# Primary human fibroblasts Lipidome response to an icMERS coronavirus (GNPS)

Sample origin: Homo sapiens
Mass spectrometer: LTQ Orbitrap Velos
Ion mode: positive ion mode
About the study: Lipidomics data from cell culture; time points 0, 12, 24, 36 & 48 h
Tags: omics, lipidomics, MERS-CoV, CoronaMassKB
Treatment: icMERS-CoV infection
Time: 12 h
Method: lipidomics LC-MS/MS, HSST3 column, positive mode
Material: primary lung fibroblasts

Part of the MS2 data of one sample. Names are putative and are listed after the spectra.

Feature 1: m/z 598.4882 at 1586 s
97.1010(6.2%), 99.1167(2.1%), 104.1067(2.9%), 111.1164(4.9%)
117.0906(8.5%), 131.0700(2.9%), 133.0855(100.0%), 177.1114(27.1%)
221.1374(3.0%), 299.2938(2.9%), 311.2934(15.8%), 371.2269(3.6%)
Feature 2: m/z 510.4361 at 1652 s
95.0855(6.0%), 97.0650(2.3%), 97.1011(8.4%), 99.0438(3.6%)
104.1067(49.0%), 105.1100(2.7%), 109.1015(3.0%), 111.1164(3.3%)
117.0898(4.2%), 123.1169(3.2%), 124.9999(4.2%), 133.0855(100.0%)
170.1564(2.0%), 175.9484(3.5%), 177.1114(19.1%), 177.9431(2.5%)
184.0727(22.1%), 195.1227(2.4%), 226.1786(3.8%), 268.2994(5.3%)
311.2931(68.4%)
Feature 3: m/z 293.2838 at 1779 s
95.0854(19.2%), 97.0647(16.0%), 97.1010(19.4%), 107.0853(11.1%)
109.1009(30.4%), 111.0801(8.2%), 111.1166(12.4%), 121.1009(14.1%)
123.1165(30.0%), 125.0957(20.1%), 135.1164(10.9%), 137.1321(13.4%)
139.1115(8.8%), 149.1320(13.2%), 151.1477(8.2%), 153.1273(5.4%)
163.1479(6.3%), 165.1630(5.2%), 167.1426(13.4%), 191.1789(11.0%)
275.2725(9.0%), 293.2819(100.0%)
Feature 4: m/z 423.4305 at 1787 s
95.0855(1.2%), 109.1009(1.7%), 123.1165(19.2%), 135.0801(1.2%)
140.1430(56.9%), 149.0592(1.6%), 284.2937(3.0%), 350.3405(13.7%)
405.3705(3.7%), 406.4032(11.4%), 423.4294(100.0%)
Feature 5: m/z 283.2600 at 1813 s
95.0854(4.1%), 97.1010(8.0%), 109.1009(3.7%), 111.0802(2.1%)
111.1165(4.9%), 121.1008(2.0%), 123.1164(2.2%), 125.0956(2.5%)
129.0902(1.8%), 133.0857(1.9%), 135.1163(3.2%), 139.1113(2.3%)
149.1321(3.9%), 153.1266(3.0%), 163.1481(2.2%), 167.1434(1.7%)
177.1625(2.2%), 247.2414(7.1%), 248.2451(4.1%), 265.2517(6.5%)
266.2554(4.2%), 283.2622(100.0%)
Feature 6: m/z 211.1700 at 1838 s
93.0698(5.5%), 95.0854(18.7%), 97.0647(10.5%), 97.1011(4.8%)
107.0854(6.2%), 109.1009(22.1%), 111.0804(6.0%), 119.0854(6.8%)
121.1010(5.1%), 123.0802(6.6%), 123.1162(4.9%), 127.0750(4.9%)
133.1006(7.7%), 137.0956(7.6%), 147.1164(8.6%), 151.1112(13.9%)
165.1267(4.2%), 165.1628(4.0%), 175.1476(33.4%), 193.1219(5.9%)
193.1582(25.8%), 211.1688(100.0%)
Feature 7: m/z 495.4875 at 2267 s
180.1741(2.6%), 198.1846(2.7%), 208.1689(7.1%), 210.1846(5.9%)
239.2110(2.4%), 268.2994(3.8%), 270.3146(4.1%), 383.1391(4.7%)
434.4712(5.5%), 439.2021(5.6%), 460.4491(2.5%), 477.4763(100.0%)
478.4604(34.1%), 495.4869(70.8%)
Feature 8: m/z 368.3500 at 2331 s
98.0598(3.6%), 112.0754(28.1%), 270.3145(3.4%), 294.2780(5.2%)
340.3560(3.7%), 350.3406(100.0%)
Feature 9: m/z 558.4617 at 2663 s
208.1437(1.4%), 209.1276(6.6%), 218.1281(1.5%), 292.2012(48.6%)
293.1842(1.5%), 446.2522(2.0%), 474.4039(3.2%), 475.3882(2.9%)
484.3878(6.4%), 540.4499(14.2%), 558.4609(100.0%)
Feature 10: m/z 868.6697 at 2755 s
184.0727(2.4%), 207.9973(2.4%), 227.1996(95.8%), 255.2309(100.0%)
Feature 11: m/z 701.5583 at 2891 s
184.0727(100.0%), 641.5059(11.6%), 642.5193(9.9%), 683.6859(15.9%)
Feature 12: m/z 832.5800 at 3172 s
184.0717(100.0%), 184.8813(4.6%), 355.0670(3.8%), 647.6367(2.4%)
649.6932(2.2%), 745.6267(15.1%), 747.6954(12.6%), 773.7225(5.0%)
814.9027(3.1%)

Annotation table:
1 (598.4882): Main product ions: 311.2934 C20H39O2+, 117.0906 C6H13O2+. Ion C31H68NO9+, likely [M+NH4]+ of C31H64O9; structure open. Likely class: Organooxygen compounds. (p = 0.94).
Chance of each structure for C31H64O9 [M+NH4]+: CCCCCCCCCCCCCCCOCCOCCOCCOCCOCCOCCOCCOCCO (0.48); CC(C)CCCC(C)CCCC(C)CCOCCOCCOCCOCCOCCOCCOCCOCCO (0.07); something else (0.45)
2 (510.4361): The ion is C27H60NO7+.
3 (293.2838): Assigned ions: 125.0957 C8H13O+, 123.1165 C9H15+, 109.1009 C8H13+, 97.1010 C7H13+, 97.0647 C6H9O+, 95.0854 C7H11+. The ion is C20H37O+. (p = 1.00)
4 (423.4305): Main product ions: 140.1430 C9H18N+, 123.1165 C9H15+. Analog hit: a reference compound | CCCCCCCCCCCCCCCCCC(=O)NCCCCCN | [M+H]+ | delta +54.0470 | +C4H6. Formula C27H54N2O, [M+H]+. The link is tentative.
5 (283.2600): The ion is C18H35O2+. (p = 1.00)
6 (211.1700): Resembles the [M+H-H2O]+ spectrum of 3-hydroxylauric acid (CCCCCCCCCC(O)CC(=O)O, m/z 199.1693); the precursor differs by +C. That gives C13H23O2+. The formula is firmer than the structure.
7 (495.4875): Fragments: 478.4604 C31H60NO2+, 477.4763 C31H61N2O+, 208.1689 C13H22NO+. Ion C31H63N2O2+, likely [M+H]+ of C31H62N2O2; structure open. (p = 0.92)
8 (368.3500): Ion C23H46NO2+, likely [M+H]+ of C23H45NO2; structure open.
Chance of each structure for C23H45NO2 [M+H]+: CCCCCCCCCCCCCCCCCCNC(=O)CCC(C)=O (in silico) (0.10); N-(3-hydroxypropyl)-3,7,11,15-tetramethylhexadec-2-enamide, CC(=CC(=O)NCCCO)CCCC(C)CCCC(C)CCCC(C)C (0.04); something else (0.86)
9 (558.4617): Ion C34H60N3O3+, likely [M+H]+ of C34H59N3O3; structure open.
10 (868.6697): Main product ions: 255.2309 C16H31O2+, 227.1996 C14H27O2+. Ion C46H94NO13+, likely [M+NH4]+ of C46H90O13; structure open. Likely class: Glycerolipids. (p = 0.93).
Chance of each structure for C46H90O13 [M+NH4]+: CCCCCCCCCCCCCC(=O)OCCOCCOCCOCCOCCOCCOCCOCCOCCOCCOC(=O)CCCCCCCCCCC (in silico) (0.22); something else (0.78)
11 (701.5583): SM 34:2;O2, C39H77N2O6P, [M+H]+; sphingomyelin by its class-specific fragments.
12 (832.5800): PC 40:7, C48H82NO8P, [M+H]+; phosphatidylcholine by its class-specific fragments.
